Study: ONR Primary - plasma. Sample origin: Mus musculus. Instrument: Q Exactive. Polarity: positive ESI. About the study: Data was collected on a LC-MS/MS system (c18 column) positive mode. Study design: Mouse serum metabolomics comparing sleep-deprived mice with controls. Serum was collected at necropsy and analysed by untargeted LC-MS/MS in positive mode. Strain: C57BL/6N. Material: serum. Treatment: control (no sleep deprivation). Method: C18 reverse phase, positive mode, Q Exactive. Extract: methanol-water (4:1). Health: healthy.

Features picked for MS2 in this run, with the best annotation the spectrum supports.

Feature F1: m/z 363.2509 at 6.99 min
57.0703 (16)[C4H9+] 69.0702 (17)[C5H9+] 71.0855 (14)[C5H11+] 81.0698 (24)[C6H9+] 93.0701 (11)[C7H9+] 95.0852 (16)[C7H11+] 101.0418 (25) 109.1013 (11)[C8H13+] 128.8895 (11) 148.0014 (11) 193.8922 (9) 217.1288 (14) 317.1959 (21) 321.2410 (106)[C18H34NaO3+ (C2H2O lost)] 322.2393 (64) 324.3610 (16) 348.8646 (13) 363.2507 (1000)[precursor]
Annotation: The ion is C20H36NaO4+. This ion alone may not settle the call.

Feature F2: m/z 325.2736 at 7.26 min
55.0548 (266)[C4H7+] 57.0704 (561)[C4H9+] 67.0546 (368)[C5H7+] 69.0702 (528)[C5H9+] 71.0859 (479)[C5H11+] 81.0701 (859)[C6H9+] 83.0858 (548)[C6H11+] 85.1012 (299)[C6H13+] 93.0700 (253)[C7H9+] 95.0856 (1000)[C7H11+] 97.0647 (207)[C6H9O+] 97.1013 (447)[C7H13+] 107.0856 (333)[C8H11+] 109.1013 (519)[C8H13+] 121.1012 (465)[C9H13+] 123.1167 (264)[C9H15+] 135.1169 (468)[C10H15+ (C10H22O3 lost)] 149.1326 (326)[C11H17+ (C9H20O3 lost)]
Annotation: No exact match. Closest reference: FA 18:1 ([M+H]+ 283.2632), shifted by +42.0106 (+C2H2O). Formula C20H36O3, [M+H]+.

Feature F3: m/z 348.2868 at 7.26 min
57.0705 (19)[C4H9+] 67.0545 (55)[C5H7+] 81.0701 (74)[C6H9+] 93.0698 (57)[C7H9+] 95.0853 (62)[C7H11+] 105.0695 (15)[C8H9+] 107.0852 (21)[C8H11+] 109.1012 (18)[C8H13+] 121.1010 (79)[C9H13+] 133.1011 (25)[C10H13+] 135.1168 (26)[C10H15+] 137.1328 (20)[C10H17+] 237.1693 (16) 283.1573 (26) 284.1620 (21) 329.2839 (19) 330.2403 (23) 348.2871 (1000)[precursor]
Annotation: The ion is C20H39NNaO2+. This ion alone may not settle the call.

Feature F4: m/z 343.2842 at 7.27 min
57.0704 (550)[C4H9+] 67.0547 (429)[C5H7+] 69.0702 (439)[C5H9+] 71.0859 (490)[C5H11+] 81.0701 (854)[C6H9+] 83.0857 (479)[C6H11+] 85.1014 (296)[C6H13+] 93.0697 (218)[C7H9+] 95.0856 (1000)[C7H11+] 97.1012 (470)[C7H13+] 107.0859 (220)[C8H11+] 109.1012 (566)[C8H13+] 121.1012 (459)[C9H13+] 123.1168 (330)[C9H15+] 135.1167 (444)[C10H15+] 149.1325 (279)[C11H17+ (C9H22O4 lost)] 307.2621 (266)[C20H35O2+ (2 H2O lost)] 343.2835 (432)[precursor]
Annotation: Ion C20H39O4+, likely [M+H]+ of C20H38O4; structure open.
Structure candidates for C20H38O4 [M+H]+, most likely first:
- 42% Eicosanedioic acid, O=C(O)CCCCCCCCCCCCCCCCCCC(=O)O
- 58% other

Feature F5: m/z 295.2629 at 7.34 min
55.0548 (189)[C4H7+] 57.0705 (193)[C4H9+] 67.0547 (314)[C5H7+] 69.0703 (444)[C5H9+] 71.0858 (109)[C5H11+] 81.0701 (773)[C6H9+] 83.0858 (426)[C6H11+] 93.0699 (113)[C7H9+] 95.0856 (1000)[C7H11+] 97.1013 (474)[C7H13+ (C12H22O2 lost)] 107.0855 (132)[C8H11+ (C11H24O2 lost)] 109.1013 (611)[C8H13+ (C11H22O2 lost)] 111.1169 (166)[C8H15+ (C11H20O2 lost)] 121.1011 (153)[C9H13+ (C10H22O2 lost)] 123.1169 (258)[C9H15+ (C10H20O2 lost)] 137.1327 (108)[C10H17+ (C9H18O2 lost)] 277.2524 (168)[C19H33O+ (H2O lost)] 295.2625 (117)[precursor]
Annotation: The ion is C19H35O2+.

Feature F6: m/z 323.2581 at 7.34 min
55.0545 (66)[C4H7+] 57.0704 (68)[C4H9+] 67.0546 (103)[C5H7+] 69.0704 (83)[C5H9+] 81.0701 (246)[C6H9+] 83.0857 (105)[C6H11+] 95.0856 (275)[C7H11+] 97.1012 (91)[C7H13+] 109.1012 (197)[C8H13+] 121.1012 (91)[C9H13+] 123.1172 (106)[C9H15+] 137.1324 (77)[C10H17+ (C10H18O3 lost)] 149.1327 (80)[C11H17+ (C9H18O3 lost)] 163.1486 (78)[C12H19+ (C8H16O3 lost)] 245.2256 (74)[C18H29+ (C2H6O3 lost)] 263.2360 (228)[C18H31O+ (C2H4O2 lost)] 291.2315 (1000)[C19H31O2+ (CH4O lost)] 292.2339 (120)
Annotation: The ion is C20H35O3+.

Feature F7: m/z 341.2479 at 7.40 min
81.0701 (260)[C6H9+] 93.0700 (232)[C7H9+] 95.0856 (250)[C7H11+] 105.0699 (222)[C8H9+] 119.0855 (213)[C9H11+] 121.1013 (216)[C9H13+] 131.0855 (302)[C10H11+] 133.1013 (365)[C10H13+] 145.1013 (371)[C11H13+ (C12H20O2 lost)] 147.1166 (214)[C11H15+ (C12H18O2 lost)] 159.1170 (338)[C12H15+ (C11H18O2 lost)] 161.1325 (221)[C12H17+ (C11H16O2 lost)] 171.1168 (243)[C13H15+ (C10H18O2 lost)] 185.1326 (253)[C14H17+ (C9H16O2 lost)] 199.1481 (240)[C15H19+ (C8H14O2 lost)] 291.2093 (202) 309.2209 (278)[C22H29O+ (CH4O lost)] 341.2473 (1000)[precursor]
Annotation: The ion is C23H33O2+.

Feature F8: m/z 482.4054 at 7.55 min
57.0704 (260)[C4H9+] 67.0545 (52)[C5H7+] 69.0339 (83)[C4H5O+] 71.0860 (274)[C5H11+] 79.0548 (54)[C6H7+] 80.9482 (52) 81.0700 (55)[C6H9+] 83.0491 (63)[C5H7O+] 85.1013 (105)[C6H13+] 89.0599 (1000) 95.0860 (64)[C7H11+] 129.0545 (181)[C6H9O3+] 133.0860 (501) 177.1122 (100) 283.1744 (64)[C12H27O7+ (C13H29N lost)] 335.1684 (64) 337.1830 (52) 355.1917 (79)
Annotation: Ion C25H56NO7+, likely [M+NH4]+ of C25H52O7; structure open.
Structure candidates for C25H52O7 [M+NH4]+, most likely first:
- 30% CCCCCCCCCCCCCOCCOCCOCCOCCOCCOCCO
- 11% CC(C)CCCCCCCCCCOCCOCCOCCOCCOCCOCCO
- 59% other

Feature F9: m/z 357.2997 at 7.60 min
55.0548 (237)[C4H7+] 57.0704 (516)[C4H9+] 67.0546 (682)[C5H7+] 69.0703 (390)[C5H9+] 71.0858 (483)[C5H11+] 81.0701 (732)[C6H9+] 83.0858 (452)[C6H11+] 85.1012 (240)[C6H13+] 93.0700 (250)[C7H9+] 95.0856 (1000)[C7H11+] 97.1012 (334)[C7H13+] 107.0856 (287)[C8H11+] 109.1014 (635)[C8H13+] 121.1009 (371)[C9H13+] 135.1169 (326)[C10H15+] 149.1324 (225)[C11H17+] 321.2790 (292)[C21H37O2+ (2 H2O lost)] 357.3039 (434)[precursor]
Annotation: Ion C21H41O4+, likely [M+H]+ of C21H40O4; structure open.
Structure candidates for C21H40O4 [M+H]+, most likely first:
- 46% Japanic acid, O=C(O)CCCCCCCCCCCCCCCCCCCC(=O)O
- 54% other

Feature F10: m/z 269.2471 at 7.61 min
55.0548 (310)[C4H7+] 57.0704 (425)[C4H9+] 67.0546 (409)[C5H7+] 69.0703 (730)[C5H9+] 71.0495 (313)[C4H7O+ (C13H26O lost)] 71.0859 (283)[C5H11+ (C12H22O2 lost)] 81.0701 (870)[C6H9+ (C11H24O2 lost)] 83.0857 (726)[C6H11+ (C11H22O2 lost)] 95.0856 (1000)[C7H11+ (C10H22O2 lost)] 97.0648 (377)[C6H9O+ (C11H24O lost)] 97.1013 (548)[C7H13+ (C10H20O2 lost)] 109.1012 (561)[C8H13+ (C9H20O2 lost)] 121.1012 (504)[C9H13+ (C8H20O2 lost)] 123.1168 (313)[C9H15+ (C8H18O2 lost)] 135.1169 (685)[C10H15+ (C7H18O2 lost)] 149.1326 (308) 228.2323 (652) 233.2265 (397)[C17H29+ (2 H2O lost)]
Annotation: The ion is C17H33O2+.
Structure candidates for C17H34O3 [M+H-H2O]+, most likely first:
- 7% methyl 7-hydroxyhexadecanoate, CCCCCCCCCC(O)CCCCCC(=O)OC
- 7% methyl 10-hydroxyhexadecanoate, CCCCCCC(O)CCCCCCCCC(=O)OC
- 6% methyl 8-hydroxyhexadecanoate, CCCCCCCCC(O)CCCCCCC(=O)OC
- 5% methyl 6-hydroxyhexadecanoate, CCCCCCCCCCC(O)CCCCC(=O)OC
- 3% methyl 9-hydroxyhexadecanoate, CCCCCCCC(O)CCCCCCCC(=O)OC
- 72% other

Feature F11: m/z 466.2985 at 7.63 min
57.0704 (57)[C4H9+] 69.0338 (407)[C4H5O+] 69.0703 (72)[C5H9+] 81.0335 (47)[C5H5O+] 81.0701 (56)[C6H9+] 83.0494 (178)[C5H7O+] 83.0857 (62)[C6H11+] 95.0859 (100)[C7H11+] 99.0439 (46)[C5H7O2+] 109.1012 (47)[C8H13+] 111.0441 (81)[C6H7O2+] 121.1016 (58)[C9H13+] 129.0548 (313)[C6H9O3+] 135.1167 (50)[C10H15+] 399.3337 (50) 420.2926 (241)[C25H42NO2S+ (CH2O2 lost)] 448.2884 (54)[C26H42NO3S+ (H2O lost)] 466.2985 (1000)[precursor]
Annotation: Precursor ion composition C26H44NO4S+; no structure assigned.

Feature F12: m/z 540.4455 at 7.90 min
57.0705 (269)[C4H9+] 59.0496 (25) 69.0702 (43)[C5H9+] 71.0859 (297)[C5H11+] 73.0653 (28) 83.0856 (40) 85.1014 (168)[C6H13+] 89.0598 (1000) 97.1014 (33) 111.0442 (37) 117.0911 (40) 133.0579 (24) 133.0862 (514) 177.1124 (132) 300.9835 (24) 370.3946 (23) 441.3255 (23) 464.7837 (25)
Annotation: Ion C28H62NO8+, likely [M+NH4]+ of C28H58O8; structure open.
Structure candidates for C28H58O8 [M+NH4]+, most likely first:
- 48% CCCCCCCCCCCCCCOCCOCCOCCOCCOCCOCCOCCO
- 52% other
